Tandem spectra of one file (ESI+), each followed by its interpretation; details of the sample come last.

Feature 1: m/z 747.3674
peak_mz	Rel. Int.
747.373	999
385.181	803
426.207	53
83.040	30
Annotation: Unassigned. RT 11.6 min.

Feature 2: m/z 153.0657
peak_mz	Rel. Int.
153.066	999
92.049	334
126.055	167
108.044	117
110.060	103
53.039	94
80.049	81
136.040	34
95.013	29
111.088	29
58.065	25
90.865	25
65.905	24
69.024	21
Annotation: [M+H]+ of C7H8N2O2; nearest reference Cn1ccc(=O)c(C(=N)O)c1, or a close isomer. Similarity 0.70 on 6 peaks. RT 11.6 min.
Annotated peaks: 153.066 C7H9N2O2+ (precursor) | 136.040 C7H6NO2+ (NH3 lost) | 108.044 C6H6NO+ (CH3NO lost) | 95.013 C5H3O2+ (C2H6N2 lost) | 92.049 C6H6N+ (CH3NO2 lost) | 80.049 C5H6N+ (C2H3NO2 lost) | 53.039 C4H5+ (C3H4N2O2 lost)

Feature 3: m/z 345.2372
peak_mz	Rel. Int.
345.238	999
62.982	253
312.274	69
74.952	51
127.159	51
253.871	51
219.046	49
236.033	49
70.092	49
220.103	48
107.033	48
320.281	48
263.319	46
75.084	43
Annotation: Not annotated. RT 11.7 min.

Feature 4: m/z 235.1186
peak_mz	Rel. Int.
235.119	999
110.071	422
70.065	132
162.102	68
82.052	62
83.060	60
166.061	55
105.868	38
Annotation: Cyclo(his-pro), C11H14N4O2, [M+H]+, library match (level 2). SMILES O=C1NC(Cc2cnc[nH]2)C(=O)N2CCCC12. (Organic acids and derivatives / Carboxylic acids and derivatives). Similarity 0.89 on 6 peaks. RT 11.7 min.
Annotated peaks: 235.119 C11H15N4O2+ (precursor) | 166.061 C7H8N3O2+ (C4H7N lost) | 162.102 C9H12N3+ (C2H3NO2 lost) | 110.071 C5H8N3+ (C6H7NO2 lost) | 83.060 C4H7N2+ (C7H8N2O2 lost) | 70.065 C4H8N+ (C7H7N3O2 lost)

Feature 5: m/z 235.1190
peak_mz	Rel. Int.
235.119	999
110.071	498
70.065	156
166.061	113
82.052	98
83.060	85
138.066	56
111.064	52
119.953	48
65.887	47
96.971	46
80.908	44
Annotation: Level 3: C11H14N4O2 | [M+H]+ | Cyclo(his-pro) or isomer | c1(CC2NC(=O)C3CCCN3C2=O)cnc[nH]1. (Organic acids and derivatives / Carboxylic acids and derivatives). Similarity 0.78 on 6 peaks. RT 11.7 min.
Annotated peaks: 235.119 C11H15N4O2+ (precursor) | 166.061 C7H8N3O2+ (C4H7N lost) | 138.066 C6H8N3O+ (C5H7NO lost) | 110.071 C5H8N3+ (C6H7NO2 lost) | 83.060 C4H7N2+ (C7H8N2O2 lost) | 70.065 C4H8N+ (C7H7N3O2 lost)

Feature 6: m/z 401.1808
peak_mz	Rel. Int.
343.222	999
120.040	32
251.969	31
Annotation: No annotation. RT 11.8 min.

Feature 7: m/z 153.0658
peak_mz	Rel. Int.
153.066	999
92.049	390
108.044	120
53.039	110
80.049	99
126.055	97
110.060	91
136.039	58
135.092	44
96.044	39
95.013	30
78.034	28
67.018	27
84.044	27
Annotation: C7H8N2O2, [M+H]+: Cn1ccc(=O)c(C(=N)O)c1 or an isomer (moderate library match). Class: Organoheterocyclic compounds > Pyridines and derivatives. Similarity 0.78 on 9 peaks. RT 11.9 min.
Annotated peaks: 153.066 C7H9N2O2+ (precursor) | 136.039 C7H6NO2+ (NH3 lost) | 108.044 C6H6NO+ (CH3NO lost) | 95.013 C5H3O2+ (C2H6N2 lost) | 92.049 C6H6N+ (CH3NO2 lost) | 84.044 C4H6NO+ (C3H3NO lost) | 80.049 C5H6N+ (C2H3NO2 lost) | 78.034 C5H4N+ (C2H5NO2 lost) | 67.018 C4H3O+ (C3H6N2O lost) | 53.039 C4H5+ (C3H4N2O2 lost)

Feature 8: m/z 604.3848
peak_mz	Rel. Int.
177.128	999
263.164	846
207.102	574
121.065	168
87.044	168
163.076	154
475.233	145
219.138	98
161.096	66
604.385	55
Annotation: Cc1cc(CCC(=O)OCCOCCOCCOC(=O)CCc2cc(C)c(O)c(C(C)(C)C)c2)cc(C(C)(C)C)c1O or a close isomer (C34H50O8, [M+NH4]+). Class: Benzene and substituted derivatives. Confidence 0.93. RT 12.0 min.
Annotated peaks: 604.385 C34H54NO8+ (precursor) | 475.233 C26H35O8+ (C8H19N lost) | 263.164 C16H23O3+ | 219.138 C14H19O2+ | 207.102 C12H15O3+ | 177.128 C12H17O+ | 163.076 C10H11O2+ | 161.096 C11H13O+ | 121.065 C8H9O+ | 87.044 C4H7O2+
Possible structures for C34H50O8 [M+NH4]+ (probability): 45% Cc1cc(CCC(=O)OCCOCCOCCOC(=O)CCc2cc(C)c(O)c(C(C)(C)C)c2)cc(C(C)(C)C)c1O | 55% something else

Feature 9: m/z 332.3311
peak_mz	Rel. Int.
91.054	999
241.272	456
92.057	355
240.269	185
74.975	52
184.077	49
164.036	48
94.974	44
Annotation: Benzyl-dimethyl-tetradecylammonium, CCCCCCCCCCCCCC[N+](C)(C)Cc1ccccc1 or a close isomer (C23H42N, [M]+). Confidence 0.94. RT 12.2 min.
Annotated peaks: 240.269 C16H34N+ (C7H8 lost) | 91.054 C7H7+
Possible structures for C23H42N [M]+ (probability): 94% Benzyl-dimethyl-tetradecylammonium, CCCCCCCCCCCCCC[N+](C)(C)Cc1ccccc1 | 6% something else

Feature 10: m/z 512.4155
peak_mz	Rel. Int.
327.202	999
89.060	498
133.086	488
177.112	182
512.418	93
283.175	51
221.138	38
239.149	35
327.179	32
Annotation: Likely formula C26H54O8 ([M+NH4]+, ion C26H58NO8+). Class: Organooxygen compounds. Confidence 0.96. RT 12.2 min.
Annotated peaks: 512.418 C26H58NO8+ (precursor) | 327.202 C14H31O8+ (C12H27N lost) | 283.175 C12H27O7+ | 177.112 C8H17O4+ | 133.086 C6H13O3+ | 89.060 C4H9O2+
Possible structures for C26H54O8 [M+NH4]+ (probability): 18% Dodecylheptaglycol, CCCCCCCCCCCCOCCOCCOCCOCCOCCOCCOCCO | 7% CCCCCCCCCCC(C)OCCOCCOCCOCCOCCOCCOCCO (in silico) | 6% CCCCCCCC(CCCC)OCCOCCOCCOCCOCCOCCOCCO | 69% something else

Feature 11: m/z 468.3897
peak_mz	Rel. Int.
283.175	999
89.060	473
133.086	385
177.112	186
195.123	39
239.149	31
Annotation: Likely formula C24H50O7 ([M+NH4]+, ion C24H54NO7+). Class: Organooxygen compounds. Confidence 0.96. RT 12.3 min.
Annotated peaks: 283.175 C12H27O7+ (C12H27N lost)
Possible structures for C24H50O7 [M+NH4]+ (probability): 45% Hexaethylene glycol monododecyl ether, CCCCCCCCCCCCOCCOCCOCCOCCOCCOCCO | 4% CCCCCCCCCCC(C)OCCOCCOCCOCCOCCOCCO (in silico) | 3% CCCCCCCC(CCCC)OCCOCCOCCOCCOCCOCCO | 48% something else

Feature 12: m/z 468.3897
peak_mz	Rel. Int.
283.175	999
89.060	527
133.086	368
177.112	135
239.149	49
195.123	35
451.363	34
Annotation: Likely formula C24H50O7 ([M+NH4]+, ion C24H54NO7+). Class: Organooxygen compounds. Confidence 0.97. RT 12.3 min.
Annotated peaks: 283.175 C12H27O7+ (C12H27N lost) | 239.149 C10H23O6+
Possible structures for C24H50O7 [M+NH4]+ (probability): 45% Hexaethylene glycol monododecyl ether, CCCCCCCCCCCCOCCOCCOCCOCCOCCOCCO | 4% CCCCCCCCCCC(C)OCCOCCOCCOCCOCCOCCO (in silico) | 3% CCCCCCCC(CCCC)OCCOCCOCCOCCOCCOCCO | 48% something else

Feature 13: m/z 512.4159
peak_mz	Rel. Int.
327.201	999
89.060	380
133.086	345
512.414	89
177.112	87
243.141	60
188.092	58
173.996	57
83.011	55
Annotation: Likely formula C26H54O8 ([M+NH4]+, ion C26H58NO8+). Class: Organooxygen compounds. Confidence 0.94. RT 12.3 min.
Annotated peaks: 512.414 C26H58NO8+ (precursor) | 327.201 C14H31O8+ (C12H27N lost) | 188.092 C8H14NO4+ | 177.112 C8H17O4+ | 133.086 C6H13O3+ | 89.060 C4H9O2+
Possible structures for C26H54O8 [M+NH4]+ (probability): 18% Dodecylheptaglycol, CCCCCCCCCCCCOCCOCCOCCOCCOCCOCCOCCO | 7% CCCCCCCCCCC(C)OCCOCCOCCOCCOCCOCCOCCO (in silico) | 6% CCCCCCCC(CCCC)OCCOCCOCCOCCOCCOCCOCCO | 69% something else

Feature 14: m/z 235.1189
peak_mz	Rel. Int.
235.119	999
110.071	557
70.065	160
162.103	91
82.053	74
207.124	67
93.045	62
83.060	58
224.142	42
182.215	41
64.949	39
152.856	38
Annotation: [M+H]+ of Cyclo(his-pro) (C11H14N4O2); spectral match. O=C1NC(Cc2cnc[nH]2)C(=O)N2CCCC12. Compound class: Organic acids and derivatives / Carboxylic acids and derivatives. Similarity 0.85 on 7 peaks. RT 12.4 min.
Annotated peaks: 235.119 C11H15N4O2+ (precursor) | 207.124 C10H15N4O+ (CO lost) | 162.103 C9H12N3+ (C2H3NO2 lost) | 110.071 C5H8N3+ (C6H7NO2 lost) | 93.045 C5H5N2+ (C6H10N2O2 lost) | 83.060 C4H7N2+ (C7H8N2O2 lost) | 70.065 C4H8N+ (C7H7N3O2 lost)

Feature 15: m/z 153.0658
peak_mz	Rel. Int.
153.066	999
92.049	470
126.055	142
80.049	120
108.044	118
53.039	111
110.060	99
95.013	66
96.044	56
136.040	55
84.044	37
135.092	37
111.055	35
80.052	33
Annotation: C7H8N2O2, [M+H]+: Cn1ccc(=O)c(C(=N)O)c1 or an isomer (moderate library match). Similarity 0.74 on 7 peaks. RT 12.4 min.
Annotated peaks: 153.066 C7H9N2O2+ (precursor) | 136.040 C7H6NO2+ (NH3 lost) | 108.044 C6H6NO+ (CH3NO lost) | 95.013 C5H3O2+ (C2H6N2 lost) | 92.049 C6H6N+ (CH3NO2 lost) | 84.044 C4H6NO+ (C3H3NO lost) | 80.049 C5H6N+ (C2H3NO2 lost) | 53.039 C4H5+ (C3H4N2O2 lost)

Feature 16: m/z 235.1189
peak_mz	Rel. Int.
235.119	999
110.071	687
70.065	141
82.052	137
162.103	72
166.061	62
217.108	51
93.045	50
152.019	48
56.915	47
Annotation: C11H14N4O2, seen as [M+H]+. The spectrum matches Cyclo(his-pro), O=C1NC(Cc2cnc[nH]2)C(=O)N2CCCC12 (MSI level 2). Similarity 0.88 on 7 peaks. RT 12.5 min.
Annotated peaks: 235.119 C11H15N4O2+ (precursor) | 217.108 C11H13N4O+ (H2O lost) | 166.061 C7H8N3O2+ (C4H7N lost) | 162.103 C9H12N3+ (C2H3NO2 lost) | 110.071 C5H8N3+ (C6H7NO2 lost) | 93.045 C5H5N2+ (C6H10N2O2 lost) | 70.065 C4H8N+ (C7H7N3O2 lost)

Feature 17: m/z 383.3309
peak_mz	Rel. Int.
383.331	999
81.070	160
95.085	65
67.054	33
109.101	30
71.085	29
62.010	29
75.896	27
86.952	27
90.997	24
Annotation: Ion formula C27H43O+; adduct and structure open. Confidence 0.96. RT 12.6 min.
Annotated peaks: 383.331 C27H43O+ (precursor) | 109.101 C8H13+ | 95.085 C7H11+ | 81.070 C6H9+ | 71.085 C5H11+ | 67.054 C5H7+
Possible structures for C27H42O [M+H]+ (probability): 20% 3,5-cholestadien-7-one, CC(C)CCCC(C)C1CCC2C3C(=O)C=C4C=CCCC4(C)C3CCC12C | 8% CC(C)CCCC(C)C1CCC2C3C(C=O)=C4C=CCCC4(C)C3CCC12C | 3% CC(C)CCCC(C)C1CCC2C3C=CC4CC(=O)C=CC4(C)C3CCC12C | 69% something else

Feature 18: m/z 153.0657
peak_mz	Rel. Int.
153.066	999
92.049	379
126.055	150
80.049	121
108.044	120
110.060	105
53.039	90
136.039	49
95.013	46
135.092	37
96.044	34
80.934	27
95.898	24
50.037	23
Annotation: Level 3: C7H8N2O2 | [M+H]+ | Cn1ccc(=O)c(C(=N)O)c1 or isomer. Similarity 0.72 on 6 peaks. RT 12.7 min.
Annotated peaks: 153.066 C7H9N2O2+ (precursor) | 136.039 C7H6NO2+ (NH3 lost) | 108.044 C6H6NO+ (CH3NO lost) | 95.013 C5H3O2+ (C2H6N2 lost) | 92.049 C6H6N+ (CH3NO2 lost) | 80.049 C5H6N+ (C2H3NO2 lost) | 53.039 C4H5+ (C3H4N2O2 lost)

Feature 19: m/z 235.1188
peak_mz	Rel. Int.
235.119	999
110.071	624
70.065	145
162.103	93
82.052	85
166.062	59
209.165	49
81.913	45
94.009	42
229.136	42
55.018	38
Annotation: Ion formula C11H15N4O2+; adduct and structure open. Class: Carboxylic acids and derivatives. Confidence 1.00. RT 12.7 min.
Annotated peaks: 235.119 C11H15N4O2+ (precursor) | 166.062 C7H8N3O2+ (C4H7N lost) | 162.103 C9H12N3+ (C2H3NO2 lost) | 110.071 C5H8N3+ (C6H7NO2 lost) | 70.065 C4H8N+ (C7H7N3O2 lost) | 55.018 C3H3O+ (C8H12N4O lost)

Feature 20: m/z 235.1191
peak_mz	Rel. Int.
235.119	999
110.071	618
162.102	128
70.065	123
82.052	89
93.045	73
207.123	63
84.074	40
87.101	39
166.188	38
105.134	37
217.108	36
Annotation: Ion formula C11H15N4O2+; adduct and structure open. Class: Carboxylic acids and derivatives. Confidence 1.00. RT 12.8 min.
Annotated peaks: 235.119 C11H15N4O2+ (precursor) | 217.108 C11H13N4O+ (H2O lost) | 207.123 C10H15N4O+ (CO lost) | 162.102 C9H12N3+ (C2H3NO2 lost) | 110.071 C5H8N3+ (C6H7NO2 lost) | 93.045 C5H5N2+ (C6H10N2O2 lost) | 70.065 C4H8N+ (C7H7N3O2 lost)

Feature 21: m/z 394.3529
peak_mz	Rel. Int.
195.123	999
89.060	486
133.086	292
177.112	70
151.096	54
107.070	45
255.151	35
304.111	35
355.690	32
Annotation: Likely formula C21H44O5 ([M+NH4]+, ion C21H48NO5+). Class: Organooxygen compounds. Confidence 0.98. RT 12.8 min.
Annotated peaks: 195.123 C8H19O5+ (C13H29N lost) | 151.096 C6H15O4+ | 107.070 C4H11O3+
Possible structures for C21H44O5 [M+NH4]+ (probability): 13% 2-[2-[2-(2-tridecoxyethoxy)ethoxy]ethoxy]ethanol, CCCCCCCCCCCCCOCCOCCOCCOCCO | 6% 2-[2-[2-(2-tridecan-7-yloxyethoxy)ethoxy]ethoxy]ethanol, CCCCCCC(CCCCCC)OCCOCCOCCOCCO | 4% CCCCCCCCCCCC(C)OCCOCCOCCOCCO (in silico) | 77% something else

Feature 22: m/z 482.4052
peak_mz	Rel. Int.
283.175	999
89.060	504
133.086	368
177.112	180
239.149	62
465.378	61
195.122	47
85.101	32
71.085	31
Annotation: Likely formula C25H52O7 ([M+NH4]+, ion C25H56NO7+). Class: Organooxygen compounds. Confidence 0.91. RT 12.8 min.
Annotated peaks: 465.378 C25H53O7+ (NH3 lost) | 283.175 C12H27O7+ (C13H29N lost) | 239.149 C10H23O6+ | 195.122 C8H19O5+
Possible structures for C25H52O7 [M+NH4]+ (probability): 28% CCCCCCCCCCCCCOCCOCCOCCOCCOCCOCCO | 6% CCCCCCCCCCCC(C)OCCOCCOCCOCCOCCOCCO (in silico) | 66% something else

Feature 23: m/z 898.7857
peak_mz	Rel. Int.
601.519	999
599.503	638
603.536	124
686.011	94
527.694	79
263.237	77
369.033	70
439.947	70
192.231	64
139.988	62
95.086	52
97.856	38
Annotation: Level 3: TG 54:5 | C57H100O6 | [M+NH4]+. RT 12.9 min.
Annotated peaks: 603.536 C39H71O4+ | 601.519 C39H69O4+ | 599.503 C39H67O4+ | 263.237 C18H31O+ | 95.086 C7H11+

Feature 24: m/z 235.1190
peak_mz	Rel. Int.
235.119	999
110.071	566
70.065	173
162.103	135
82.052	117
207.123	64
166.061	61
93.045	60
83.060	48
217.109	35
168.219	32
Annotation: C11H14N4O2, seen as [M+H]+. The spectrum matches Cyclo(his-pro), O=C1NC(Cc2cnc[nH]2)C(=O)N2CCCC12 (MSI level 2). (Organic acids and derivatives / Carboxylic acids and derivatives). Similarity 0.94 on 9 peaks. RT 12.9 min.
Annotated peaks: 235.119 C11H15N4O2+ (precursor) | 217.109 C11H13N4O+ (H2O lost) | 207.123 C10H15N4O+ (CO lost) | 166.061 C7H8N3O2+ (C4H7N lost) | 162.103 C9H12N3+ (C2H3NO2 lost) | 110.071 C5H8N3+ (C6H7NO2 lost) | 93.045 C5H5N2+ (C6H10N2O2 lost) | 83.060 C4H7N2+ (C7H8N2O2 lost) | 70.065 C4H8N+ (C7H7N3O2 lost)

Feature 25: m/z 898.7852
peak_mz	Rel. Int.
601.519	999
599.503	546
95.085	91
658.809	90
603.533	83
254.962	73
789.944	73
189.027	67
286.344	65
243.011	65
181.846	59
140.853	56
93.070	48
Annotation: [M+NH4]+ of TG 54:5, C57H100O6 (rule-based lipid annotation). RT 12.9 min.
Annotated peaks: 603.533 C39H71O4+ | 601.519 C39H69O4+ | 599.503 C39H67O4+ | 95.085 C7H11+ | 93.070 C7H9+

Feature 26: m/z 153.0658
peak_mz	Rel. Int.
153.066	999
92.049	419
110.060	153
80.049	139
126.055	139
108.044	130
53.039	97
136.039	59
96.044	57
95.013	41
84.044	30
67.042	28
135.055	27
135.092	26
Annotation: C7H8N2O2, [M+H]+: C(=N)(O)c1cn(C)ccc1=O or an isomer (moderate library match). Class: Organoheterocyclic compounds / Pyridines and derivatives. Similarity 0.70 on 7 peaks. RT 12.9 min.
Annotated peaks: 153.066 C7H9N2O2+ (precursor) | 136.039 C7H6NO2+ (NH3 lost) | 108.044 C6H6NO+ (CH3NO lost) | 95.013 C5H3O2+ (C2H6N2 lost) | 92.049 C6H6N+ (CH3NO2 lost) | 84.044 C4H6NO+ (C3H3NO lost) | 80.049 C5H6N+ (C2H3NO2 lost) | 53.039 C4H5+ (C3H4N2O2 lost)

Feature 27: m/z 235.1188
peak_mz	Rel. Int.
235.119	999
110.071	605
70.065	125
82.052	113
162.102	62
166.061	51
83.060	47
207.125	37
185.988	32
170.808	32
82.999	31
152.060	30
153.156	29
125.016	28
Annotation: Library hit: Cyclo(his-pro); C11H14N4O2; [M+H]+; O=C1NC(Cc2cnc[nH]2)C(=O)N2CCCC12. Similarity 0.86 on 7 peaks. RT 12.9 min.
Annotated peaks: 235.119 C11H15N4O2+ (precursor) | 207.125 C10H15N4O+ (CO lost) | 166.061 C7H8N3O2+ (C4H7N lost) | 162.102 C9H12N3+ (C2H3NO2 lost) | 110.071 C5H8N3+ (C6H7NO2 lost) | 83.060 C4H7N2+ (C7H8N2O2 lost) | 70.065 C4H8N+ (C7H7N3O2 lost)

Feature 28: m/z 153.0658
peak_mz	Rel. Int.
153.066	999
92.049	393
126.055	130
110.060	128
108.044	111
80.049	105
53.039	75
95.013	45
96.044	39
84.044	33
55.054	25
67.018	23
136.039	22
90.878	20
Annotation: [M+H]+ of C7H8N2O2; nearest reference c1c(C(=N)O)c(=O)ccn1C, or a close isomer. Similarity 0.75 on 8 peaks. RT 13.0 min.
Annotated peaks: 153.066 C7H9N2O2+ (precursor) | 136.039 C7H6NO2+ (NH3 lost) | 108.044 C6H6NO+ (CH3NO lost) | 95.013 C5H3O2+ (C2H6N2 lost) | 92.049 C6H6N+ (CH3NO2 lost) | 84.044 C4H6NO+ (C3H3NO lost) | 80.049 C5H6N+ (C2H3NO2 lost) | 67.018 C4H3O+ (C3H6N2O lost) | 53.039 C4H5+ (C3H4N2O2 lost)

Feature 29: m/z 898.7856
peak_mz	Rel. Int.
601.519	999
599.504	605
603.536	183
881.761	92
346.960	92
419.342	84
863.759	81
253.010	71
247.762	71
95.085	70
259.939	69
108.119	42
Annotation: Level 3: TG 54:5 | C57H100O6 | [M+NH4]+. RT 13.0 min.
Annotated peaks: 881.761 C57H101O6+ (NH3 lost) | 603.536 C39H71O4+ | 601.519 C39H69O4+ | 599.504 C39H67O4+ | 95.085 C7H11+

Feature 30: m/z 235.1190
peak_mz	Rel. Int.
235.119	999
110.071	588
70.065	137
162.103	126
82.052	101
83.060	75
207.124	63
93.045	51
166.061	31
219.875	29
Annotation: Level 2: Cyclo(his-pro) | C11H14N4O2 | [M+H]+ | O=C1NC(Cc2cnc[nH]2)C(=O)N2CCCC12. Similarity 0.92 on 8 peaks. RT 13.0 min.
Annotated peaks: 235.119 C11H15N4O2+ (precursor) | 207.124 C10H15N4O+ (CO lost) | 166.061 C7H8N3O2+ (C4H7N lost) | 162.103 C9H12N3+ (C2H3NO2 lost) | 110.071 C5H8N3+ (C6H7NO2 lost) | 93.045 C5H5N2+ (C6H10N2O2 lost) | 83.060 C4H7N2+ (C7H8N2O2 lost) | 70.065 C4H8N+ (C7H7N3O2 lost)

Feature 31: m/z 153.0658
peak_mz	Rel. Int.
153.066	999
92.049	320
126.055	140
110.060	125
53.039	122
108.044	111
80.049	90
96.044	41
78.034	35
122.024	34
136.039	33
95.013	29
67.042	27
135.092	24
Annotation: N1-Methyl-2-pyridone-5-carboxamide, Cn1cc(C(N)=O)ccc1=O or a close isomer (C7H8N2O2, [M+H]+). Class: Pyridines and derivatives. Confidence 0.97. RT 13.1 min.
Annotated peaks: 153.066 C7H9N2O2+ (precursor) | 136.039 C7H6NO2+ (NH3 lost) | 126.055 C6H8NO2+ (HCN lost) | 122.024 C6H4NO2+ (CH5N lost) | 110.060 C6H8NO+ (HNCO lost) | 108.044 C6H6NO+ (CH3NO lost) | 96.044 C5H6NO+ (C2H3NO lost) | 95.013 C5H3O2+ (C2H6N2 lost) | 92.049 C6H6N+ (CH3NO2 lost) | 80.049 C5H6N+ (C2H3NO2 lost) | 78.034 C5H4N+ (C2H5NO2 lost) | 53.039 C4H5+ (C3H4N2O2 lost)
Possible structures for C7H8N2O2 [M+H]+ (probability): 48% N1-Methyl-2-pyridone-5-carboxamide, Cn1cc(C(N)=O)ccc1=O | 52% something else

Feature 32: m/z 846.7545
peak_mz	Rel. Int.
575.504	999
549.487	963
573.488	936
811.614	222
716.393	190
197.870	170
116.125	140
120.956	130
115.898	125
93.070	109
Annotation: Lipid: TG 50:3 (C53H96O6, [M+NH4]+). RT 13.1 min.
Annotated peaks: 575.504 C37H67O4+ | 573.488 C37H65O4+ | 549.487 C35H65O4+ | 93.070 C7H9+

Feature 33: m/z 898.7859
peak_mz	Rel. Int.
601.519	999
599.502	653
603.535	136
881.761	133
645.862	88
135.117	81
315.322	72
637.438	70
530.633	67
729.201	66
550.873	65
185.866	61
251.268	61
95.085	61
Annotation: [M+NH4]+ of TG 54:5, C57H100O6 (rule-based lipid annotation). RT 13.1 min.
Annotated peaks: 881.761 C57H101O6+ (NH3 lost) | 603.535 C39H71O4+ | 601.519 C39H69O4+ | 599.502 C39H67O4+ | 135.117 C10H15+ | 95.085 C7H11+

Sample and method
Acquired on: Orbitrap Fusion Lumos
Preparation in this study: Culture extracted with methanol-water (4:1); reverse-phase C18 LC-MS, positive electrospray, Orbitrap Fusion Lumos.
Run type: medium control
Extract: methanol-water (4:1)
Material: culture
Treatment: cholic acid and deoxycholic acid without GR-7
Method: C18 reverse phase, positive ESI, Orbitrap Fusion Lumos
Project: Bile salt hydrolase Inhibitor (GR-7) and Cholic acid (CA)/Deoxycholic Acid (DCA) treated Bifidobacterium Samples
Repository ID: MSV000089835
